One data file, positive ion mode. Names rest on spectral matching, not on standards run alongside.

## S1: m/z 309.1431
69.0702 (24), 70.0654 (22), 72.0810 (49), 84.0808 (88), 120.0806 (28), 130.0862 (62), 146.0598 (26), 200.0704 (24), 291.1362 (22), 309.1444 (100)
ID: Tentative composition C15H21N2O5+. Confidence 0.55. tR 0.7 min.
Peaks:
m/z 69.0702 C5H9+
m/z 70.0654 C4H8N+
m/z 72.0810 C4H10N+
m/z 84.0808 C5H10N+
m/z 120.0806 C8H10N+ (loss of C7H11NO5)
m/z 130.0862 C6H12NO2+ (loss of C9H9NO3)
m/z 146.0598 C9H8NO+ (loss of C6H13NO4)
m/z 200.0704 C12H10NO2+ (loss of C3H11NO3)
m/z 309.1444 C15H21N2O5+ precursor

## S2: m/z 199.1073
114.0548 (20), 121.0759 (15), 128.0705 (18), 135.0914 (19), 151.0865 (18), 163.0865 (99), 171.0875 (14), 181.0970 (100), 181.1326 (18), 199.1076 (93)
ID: The ion is C9H15N2O3+. Confidence 1.00. tR 0.4 min.
Peaks:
m/z 114.0548 C5H8NO2+ (loss of C4H7NO)
m/z 121.0759 C7H9N2+ (loss of C2H6O3)
m/z 128.0705 C6H10NO2+ (loss of C3H5NO)
m/z 135.0914 C8H11N2+ (loss of CH2O2 + H2O)
m/z 151.0865 C8H11N2O+ (loss of CH4O2)
m/z 163.0865 C9H11N2O+ (loss of 2 H2O)
m/z 181.0970 C9H13N2O2+ (loss of H2O)
m/z 199.1076 C9H15N2O3+ precursor

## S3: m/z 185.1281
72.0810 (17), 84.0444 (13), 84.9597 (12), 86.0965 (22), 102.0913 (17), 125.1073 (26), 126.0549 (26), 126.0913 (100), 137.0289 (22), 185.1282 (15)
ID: C9H17N2O2+; most likely C9H16N2O2 as [M+H]+. No structure assigned. Confidence 0.92. tR 0.6 min.
Peaks:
m/z 72.0810 C4H10N+ (loss of C5H7NO2)
m/z 84.0444 C4H6NO+ (loss of C5H11NO)
m/z 86.0965 C5H12N+ (loss of C4H5NO2)
m/z 102.0913 C5H12NO+ (loss of C4H5NO)
m/z 125.1073 C7H13N2+ (loss of C2H4O2)
m/z 126.0549 C6H8NO2+ (loss of C3H9N)
m/z 126.0913 C7H12NO+ (loss of C2H5NO)
m/z 185.1282 C9H17N2O2+ precursor
Structure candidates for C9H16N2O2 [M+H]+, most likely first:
N-(4-acetamidobutyl)prop-2-enamide, C=CC(=O)NCCCCNC(C)=O (in silico) (24%)
none of these (76%)

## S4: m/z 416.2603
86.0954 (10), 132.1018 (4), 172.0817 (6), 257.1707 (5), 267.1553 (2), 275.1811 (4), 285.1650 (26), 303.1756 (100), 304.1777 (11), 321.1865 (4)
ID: No confident match or formula. tR 0.4 min.

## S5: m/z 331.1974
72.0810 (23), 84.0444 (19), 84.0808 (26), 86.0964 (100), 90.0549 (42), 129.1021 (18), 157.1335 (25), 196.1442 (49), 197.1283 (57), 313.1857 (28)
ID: C14H27N4O5+; most likely C14H26N4O5 as [M+H]+. No structure assigned. Confidence 0.97. tR 0.6 min.
Peaks:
m/z 72.0810 C4H10N+
m/z 84.0444 C4H6NO+
m/z 84.0808 C5H10N+
m/z 86.0964 C5H12N+
m/z 90.0549 C3H8NO2+
m/z 129.1021 C6H13N2O+
m/z 157.1335 C8H17N2O+ (loss of C6H10N2O4)
m/z 196.1442 C10H18N3O+ (loss of C4H9NO4)
m/z 197.1283 C10H17N2O2+ (loss of C4H10N2O3)
m/z 313.1857 C14H25N4O4+ (loss of H2O)
Structure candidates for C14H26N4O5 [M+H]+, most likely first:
Gln-Leu-Ala, CC(C)CC(NC(=O)C(N)CCC(N)=O)C(=O)NC(C)C(=O)O (12%)
Gln-Ile-Ala, CCC(C)C(NC(=O)C(N)CCC(N)=O)C(=O)NC(C)C(=O)O (5%)
none of these (83%)

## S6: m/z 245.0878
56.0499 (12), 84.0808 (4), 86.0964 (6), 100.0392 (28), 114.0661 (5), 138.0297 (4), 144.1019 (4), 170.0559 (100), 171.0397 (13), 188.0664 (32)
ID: C8H13N4O5+; most likely C8H12N4O5 as [M+H]+. No structure assigned. Likely class: Carboxylic acids and derivatives. Confidence 0.93. tR 0.5 min.
Peaks:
m/z 56.0499 C3H6N+ (loss of C5H7N3O5)
m/z 84.0808 C5H10N+ (loss of C3H3N3O5)
m/z 86.0964 C5H12N+ (loss of C3HN3O5)
m/z 100.0392 C4H6NO2+ (loss of C4H7N3O3)
m/z 114.0661 C4H8N3O+ (loss of C4H5NO4)
m/z 170.0559 C6H8N3O3+ (loss of C2H5NO2)
m/z 171.0397 C6H7N2O4+ (loss of C2H6N2O)
m/z 188.0664 C6H10N3O4+ (loss of C2H3NO)

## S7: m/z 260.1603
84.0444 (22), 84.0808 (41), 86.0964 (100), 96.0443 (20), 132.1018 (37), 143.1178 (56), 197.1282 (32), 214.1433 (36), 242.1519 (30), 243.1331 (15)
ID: C11H22N3O4+; most likely C11H21N3O4 as [M+H]+. No structure assigned. Likely class: Carboxylic acids and derivatives. Confidence 0.95. tR 0.5 min.
Peaks:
m/z 84.0444 C4H6NO+ (loss of C7H16N2O3)
m/z 84.0808 C5H10N+ (loss of C6H12N2O4)
m/z 86.0964 C5H12N+ (loss of C6H10N2O4)
m/z 96.0443 C5H6NO+ (loss of C6H16N2O3)
m/z 132.1018 C6H14NO2+ (loss of C5H8N2O2)
m/z 143.1178 C7H15N2O+ (loss of C4H7NO3)
m/z 197.1282 C10H17N2O2+ (loss of CH5NO2)
m/z 243.1331 C11H19N2O4+ (loss of NH3)
Structure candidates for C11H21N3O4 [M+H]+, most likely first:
Gln-Ile, CCC(C)C(NC(=O)C(N)CCC(N)=O)C(=O)O (13%)
Gln-Leu, CC(C)CC(NC(=O)C(N)CCC(N)=O)C(=O)O (4%)
none of these (83%)

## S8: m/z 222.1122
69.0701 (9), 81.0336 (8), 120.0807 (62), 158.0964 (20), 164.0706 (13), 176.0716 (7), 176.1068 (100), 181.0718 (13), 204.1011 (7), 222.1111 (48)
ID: C12H15NO3, [M+H]+, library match (level 2). SMILES CCC(=O)NC(Cc1ccccc1)C(=O)O. tR 0.6 min.
Peaks:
m/z 69.0701 C5H9+ (loss of C7H7NO3)
m/z 81.0336 C5H5O+ (loss of C7H11NO2)
m/z 120.0807 C8H10N+ phenylalanine immonium
m/z 158.0964 C11H12N+ (loss of CH2O2 + H2O)
m/z 164.0706 C9H10NO2+ (piece *NC(Cc1ccccc1)C(=O)O)
m/z 176.1068 C11H14NO+ (loss of CH2O2)
m/z 204.1011 C12H14NO2+ (loss of H2O)
m/z 222.1111 C12H16NO3+ precursor

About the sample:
Source: Homo sapiens
MS platform: Q Exactive
Study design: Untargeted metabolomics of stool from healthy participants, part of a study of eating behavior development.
Method: C18 RP-UHPLC, Q Exactive, positive mode
Extract: ethanol-water (9:1)
Clinical group: healthy
Material: stool
Title: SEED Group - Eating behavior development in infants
